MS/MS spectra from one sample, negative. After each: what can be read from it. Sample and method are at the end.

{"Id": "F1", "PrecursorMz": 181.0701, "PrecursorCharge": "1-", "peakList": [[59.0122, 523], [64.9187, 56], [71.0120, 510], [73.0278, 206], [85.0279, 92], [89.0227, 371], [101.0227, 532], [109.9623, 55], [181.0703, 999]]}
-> [M-H]- of C6H14O6. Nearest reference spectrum Mannitol, C(O)(C(O)CO)C(O)C(O)CO; the fit is partial, so an isomer is as likely. Isomers are not excluded. Class: Organic oxygen compounds / Organooxygen compounds. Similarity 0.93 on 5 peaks. RT 0.3 min. Energy setting: 30.
Peaks:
  59.0122: C2H3O2- loss of C4H10O4
  71.0120: C3H3O2- loss of C3H10O4
  73.0278: C3H5O2- loss of C3H8O4
  89.0227: C3H5O3- loss of C3H8O3
  101.0227: C4H5O3- loss of C2H8O3
  181.0703: C6H13O6- (precursor)

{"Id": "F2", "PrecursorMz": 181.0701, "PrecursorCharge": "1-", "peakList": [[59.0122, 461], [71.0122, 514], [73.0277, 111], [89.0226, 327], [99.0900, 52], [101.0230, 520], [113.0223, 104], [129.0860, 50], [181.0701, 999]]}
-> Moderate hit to Mannitol, OCC(O)C(O)C(O)C(O)CO; C6H14O6 as [M-H]-. The formula is firmer than the structure. A positional isomer or stereoisomer could give the same spectrum. Compound class: Organic oxygen compounds > Organooxygen compounds. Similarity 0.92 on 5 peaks. RT 0.5 min. Energy setting: 30.
Peaks:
  59.0122: C2H3O2- loss of C4H10O4
  71.0122: C3H3O2- loss of C3H10O4
  73.0277: C3H5O2- loss of C3H8O4
  89.0226: C3H5O3- loss of C3H8O3
  101.0230: C4H5O3- loss of C2H8O3
  181.0701: C6H13O6- (precursor)

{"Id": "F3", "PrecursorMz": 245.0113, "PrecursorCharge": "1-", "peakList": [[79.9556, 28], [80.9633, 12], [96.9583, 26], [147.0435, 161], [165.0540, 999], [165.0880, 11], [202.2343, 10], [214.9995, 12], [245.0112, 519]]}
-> Ion C9H9O6S-, likely [M-H]- of C9H10O6S; structure open. Class: Organic sulfuric acids and derivatives. RT 1.2 min. Energy setting: 30.
Peaks:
  147.0435: C9H7O2- loss of H2O4S
  165.0540: C9H9O3- loss of SO3
  245.0112: C9H9O6S- (precursor)

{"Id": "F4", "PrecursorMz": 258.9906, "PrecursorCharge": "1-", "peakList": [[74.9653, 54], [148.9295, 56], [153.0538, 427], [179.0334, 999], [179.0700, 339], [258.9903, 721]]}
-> Ion C9H7O7S-, likely [M-H]- of C9H8O7S; structure open. RT 1.1 min. Energy setting: 30.
Peaks:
  179.0334: C9H7O4- loss of SO3
  258.9903: C9H7O7S- (precursor)

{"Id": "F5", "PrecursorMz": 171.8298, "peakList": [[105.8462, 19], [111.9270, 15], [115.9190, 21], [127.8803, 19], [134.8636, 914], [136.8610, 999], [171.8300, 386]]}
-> Unassigned. RT 0.8 min. Energy setting: 30.

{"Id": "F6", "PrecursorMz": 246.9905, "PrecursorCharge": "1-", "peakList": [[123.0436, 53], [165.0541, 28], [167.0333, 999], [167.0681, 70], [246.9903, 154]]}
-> Ion C8H7O7S-, likely [M-H]- of C8H8O7S; structure open. RT 1.2 min. Energy setting: 30.
Peaks:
  123.0436: C7H7O2- loss of CO5S
  167.0333: C8H7O4- loss of SO3
  246.9903: C8H7O7S- (precursor)
Ranked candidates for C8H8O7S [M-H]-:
  0.12 2-[4-hydroxy-3-(sulfooxy)phenyl]acetic acid, O=C(O)Cc1ccc(O)c(OS(=O)(=O)O)c1
  0.07 vanillic acid sulfateacid lactone, COc1cc(C(=O)O)ccc1OS(=O)(=O)O
  0.05 4-methoxy-3-(sulfooxy)benzoic acid, COc1ccc(C(=O)O)cc1OS(=O)(=O)O
  0.76 something else

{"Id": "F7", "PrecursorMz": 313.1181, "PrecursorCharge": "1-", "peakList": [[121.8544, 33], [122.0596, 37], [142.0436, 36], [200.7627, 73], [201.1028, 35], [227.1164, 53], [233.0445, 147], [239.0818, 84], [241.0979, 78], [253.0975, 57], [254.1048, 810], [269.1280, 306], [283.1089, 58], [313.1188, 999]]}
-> Ion formula C17H17N2O4-; adduct and structure open. RT 1.1 min. Energy setting: 30.
Peaks:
  122.0596: C7H8NO- loss of C10H9NO3
  201.1028: C12H13N2O- loss of C5H4O3
  227.1164: C14H15N2O- loss of C3H2O3
  239.0818: C14H11N2O2- loss of C3H6O2
  241.0979: C14H13N2O2- loss of C3H4O2
  253.0975: C15H13N2O2- loss of C2H4O2
  269.1280: C16H17N2O2- loss of CO2
  313.1188: C17H17N2O4- (precursor)

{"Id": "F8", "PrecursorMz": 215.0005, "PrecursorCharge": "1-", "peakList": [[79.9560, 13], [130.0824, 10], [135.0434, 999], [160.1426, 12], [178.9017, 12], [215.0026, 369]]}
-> Ion C8H7O5S-, likely [M-H]- of C8H8O5S; structure open. RT 0.9 min. Energy setting: 30.
Peaks:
  135.0434: C8H7O2- loss of SO3
Ranked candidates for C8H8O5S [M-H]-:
  0.23 4-acetylphenyl hydrogen sulfate, CC(=O)c1ccc(OS(=O)(=O)O)cc1
  0.10 2,3-dihydro-1-benzofuran-4-yl hydrogen sulfate, O=S(=O)(O)Oc1cccc2c1CCO2
  0.08 3-acetylphenol sulfate, CC(=O)c1cccc(OS(=O)(=O)O)c1
  0.59 something else

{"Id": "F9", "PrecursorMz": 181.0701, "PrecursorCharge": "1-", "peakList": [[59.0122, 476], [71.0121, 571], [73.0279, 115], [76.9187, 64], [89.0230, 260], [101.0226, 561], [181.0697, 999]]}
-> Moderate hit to Mannitol, OCC(O)C(O)C(O)C(O)CO; C6H14O6 as [M-H]-. The formula is firmer than the structure. Class: Organic oxygen compounds / Organooxygen compounds. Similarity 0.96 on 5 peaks. RT 0.3 min. Energy setting: 30.
Peaks:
  59.0122: C2H3O2- loss of C4H10O4
  71.0121: C3H3O2- loss of C3H10O4
  73.0279: C3H5O2- loss of C3H8O4
  89.0230: C3H5O3- loss of C3H8O3
  101.0226: C4H5O3- loss of C2H8O3
  181.0697: C6H13O6- (precursor)

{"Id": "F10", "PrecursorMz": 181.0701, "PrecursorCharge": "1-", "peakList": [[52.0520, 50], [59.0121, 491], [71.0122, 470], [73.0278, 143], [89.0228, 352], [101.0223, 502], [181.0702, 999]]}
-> [M-H]- of C6H14O6. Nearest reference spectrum Mannitol, OCC(O)C(O)C(O)C(O)CO; the fit is partial, so an isomer is as likely. Class: Organooxygen compounds. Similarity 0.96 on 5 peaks. RT 0.1 min. Energy setting: 30.
Peaks:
  59.0121: C2H3O2- loss of C4H10O4
  71.0122: C3H3O2- loss of C3H10O4
  73.0278: C3H5O2- loss of C3H8O4
  89.0228: C3H5O3- loss of C3H8O3
  101.0223: C4H5O3- loss of C2H8O3
  181.0702: C6H13O6- (precursor)

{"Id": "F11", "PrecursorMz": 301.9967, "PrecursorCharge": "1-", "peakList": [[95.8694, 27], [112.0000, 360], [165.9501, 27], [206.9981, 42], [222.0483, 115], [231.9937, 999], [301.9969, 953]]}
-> Unknown. RT 0.9 min. Energy setting: 30.

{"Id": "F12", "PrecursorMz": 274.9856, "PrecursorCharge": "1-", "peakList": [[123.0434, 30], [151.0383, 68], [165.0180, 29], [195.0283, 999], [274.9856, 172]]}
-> Ion C9H7O8S-, likely [M-H]- of C9H8O8S; structure open. RT 1.2 min. Energy setting: 30.
Peaks:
  151.0383: C8H7O3- loss of CO5S
  195.0283: C9H7O5- loss of SO3
  274.9856: C9H7O8S- (precursor)
Ranked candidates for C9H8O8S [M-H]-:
  0.13 3-[4-hydroxy-3-(sulfooxy)phenyl]-2-oxopropanoic acid, O=C(O)C(=O)Cc1ccc(O)c(OS(=O)(=O)O)c1
  0.03 3-(4,5-dihydroxy-2-sulfooxyphenyl)prop-2-enoic acid, O=C(O)C=Cc1cc(O)c(O)cc1OS(=O)(=O)O
  0.84 something else

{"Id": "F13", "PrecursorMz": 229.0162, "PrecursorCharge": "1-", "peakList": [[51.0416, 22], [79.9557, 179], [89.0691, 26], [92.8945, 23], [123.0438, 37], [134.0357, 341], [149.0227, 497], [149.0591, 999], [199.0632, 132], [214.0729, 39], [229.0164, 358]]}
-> Ion C9H9O5S-, likely [M-H]- of C9H10O5S; structure open. Class: Organic sulfuric acids and derivatives. RT 1.1 min. Energy setting: 30.
Peaks:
  149.0227: C8H5O3- loss of CH4O2S
  149.0591: C9H9O2- loss of SO3
  229.0164: C9H9O5S- (precursor)
Ranked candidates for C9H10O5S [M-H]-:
  0.49 4-vinylguaiacol sulfate, C=Cc1ccc(OS(=O)(=O)O)c(OC)c1
  0.51 something else

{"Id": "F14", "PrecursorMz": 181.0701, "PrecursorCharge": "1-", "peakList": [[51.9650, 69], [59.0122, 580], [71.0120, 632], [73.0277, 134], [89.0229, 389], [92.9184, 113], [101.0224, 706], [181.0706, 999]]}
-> C6H14O6, [M-H]-: Mannitol or an isomer (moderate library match). OCC(O)C(O)C(O)C(O)CO Stereochemistry is not determined. Compound class: Organic oxygen compounds / Organooxygen compounds. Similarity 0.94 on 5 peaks. RT 0.2 min. Energy setting: 30.
Peaks:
  59.0122: C2H3O2- loss of C4H10O4
  71.0120: C3H3O2- loss of C3H10O4
  73.0277: C3H5O2- loss of C3H8O4
  89.0229: C3H5O3- loss of C3H8O3
  101.0224: C4H5O3- loss of C2H8O3
  181.0706: C6H13O6- (precursor)

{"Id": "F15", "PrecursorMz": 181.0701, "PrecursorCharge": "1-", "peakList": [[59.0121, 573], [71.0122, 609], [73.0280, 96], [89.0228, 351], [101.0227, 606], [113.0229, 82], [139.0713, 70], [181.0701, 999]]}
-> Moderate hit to Mannitol, OCC(O)C(O)C(O)C(O)CO; C6H14O6 as [M-H]-. The formula is firmer than the structure. A positional isomer or stereoisomer could give the same spectrum. Class: Organic oxygen compounds / Organooxygen compounds. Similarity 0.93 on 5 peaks. RT 0.6 min. Energy setting: 30.
Peaks:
  59.0121: C2H3O2- loss of C4H10O4
  71.0122: C3H3O2- loss of C3H10O4
  73.0280: C3H5O2- loss of C3H8O4
  89.0228: C3H5O3- loss of C3H8O3
  101.0227: C4H5O3- loss of C2H8O3
  181.0701: C6H13O6- (precursor)

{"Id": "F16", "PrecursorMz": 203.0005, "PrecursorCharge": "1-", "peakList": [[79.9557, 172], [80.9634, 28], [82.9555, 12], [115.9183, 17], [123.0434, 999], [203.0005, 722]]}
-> Ion C7H7O5S-, likely [M-H]- of C7H8O5S; structure open. Class: Organic sulfuric acids and derivatives. RT 0.9 min. Energy setting: 30.
Peaks:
  123.0434: C7H7O2- loss of SO3
  203.0005: C7H7O5S- (precursor)

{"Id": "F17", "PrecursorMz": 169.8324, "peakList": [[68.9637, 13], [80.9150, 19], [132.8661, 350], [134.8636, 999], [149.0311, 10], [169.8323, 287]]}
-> Not annotated. RT 1.2 min. Energy setting: 30.

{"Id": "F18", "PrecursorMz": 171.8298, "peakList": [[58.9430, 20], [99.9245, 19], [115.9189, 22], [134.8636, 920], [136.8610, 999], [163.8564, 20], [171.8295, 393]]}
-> No annotation. RT 0.4 min. Energy setting: 30.

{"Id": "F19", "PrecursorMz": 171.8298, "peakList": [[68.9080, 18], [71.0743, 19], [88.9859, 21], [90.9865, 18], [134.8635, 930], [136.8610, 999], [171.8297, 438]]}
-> Unknown. RT 0.7 min. Energy setting: 30.

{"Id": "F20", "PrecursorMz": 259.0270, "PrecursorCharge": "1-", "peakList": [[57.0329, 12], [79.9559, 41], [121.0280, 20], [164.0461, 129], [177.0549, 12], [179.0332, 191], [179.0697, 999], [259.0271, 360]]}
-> Ion C10H11O6S-, likely [M-H]- of C10H12O6S; structure open. Class: Organic sulfuric acids and derivatives. RT 1.0 min. Energy setting: 30.
Peaks:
  179.0332: C9H7O4- loss of CH4O2S
  179.0697: C10H11O3- loss of SO3
  259.0271: C10H11O6S- (precursor)
Ranked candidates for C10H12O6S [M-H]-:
  0.13 CC(=O)CCc1ccc(O)c(OS(=O)(=O)O)c1 (in silico)
  0.10 CC(=O)CCc1ccc(OS(=O)(=O)O)c(O)c1 (in silico)
  0.77 something else

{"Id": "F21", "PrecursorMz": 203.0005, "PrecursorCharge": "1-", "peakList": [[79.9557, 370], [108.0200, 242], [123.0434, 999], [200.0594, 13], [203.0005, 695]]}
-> Ion C7H7O5S-, likely [M-H]- of C7H8O5S; structure open. Class: Organic sulfuric acids and derivatives. RT 1.2 min. Energy setting: 30.
Peaks:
  123.0434: C7H7O2- loss of SO3
  203.0005: C7H7O5S- (precursor)
Ranked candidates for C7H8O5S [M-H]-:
  0.26 2-Methoxyphenol sulfate, COc1ccccc1OS(=O)(=O)O
  0.07 3-Methoxyphenol sulfate, COc1cccc(OS(=O)(=O)O)c1
  0.67 something else

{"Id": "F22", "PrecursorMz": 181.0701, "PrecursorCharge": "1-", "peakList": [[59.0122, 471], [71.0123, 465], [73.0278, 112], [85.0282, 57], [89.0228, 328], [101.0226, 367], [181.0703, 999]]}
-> Tentative: Mannitol (C6H14O6, [M-H]-), OCC(O)C(O)C(O)C(O)CO, or a close isomer. Class: Organic oxygen compounds > Organooxygen compounds. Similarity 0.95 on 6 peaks. RT 0.1 min. Energy setting: 30.
Peaks:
  59.0122: C2H3O2- loss of C4H10O4
  71.0123: C3H3O2- loss of C3H10O4
  73.0278: C3H5O2- loss of C3H8O4
  85.0282: C4H5O2- loss of C2H8O4
  89.0228: C3H5O3- loss of C3H8O3
  101.0226: C4H5O3- loss of C2H8O3
  181.0703: C6H13O6- (precursor)

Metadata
Organism or sample type: Homo sapiens
Acquired on: Thermo Q Exactive Plus Orbitrap
Study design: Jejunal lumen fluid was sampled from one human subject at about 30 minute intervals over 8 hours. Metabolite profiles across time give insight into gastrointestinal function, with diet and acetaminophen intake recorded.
Material: jejunum lumen supernatant
Time: time point 8
Method: HILIC, negative mode
Run details: factor: Time point 8
Data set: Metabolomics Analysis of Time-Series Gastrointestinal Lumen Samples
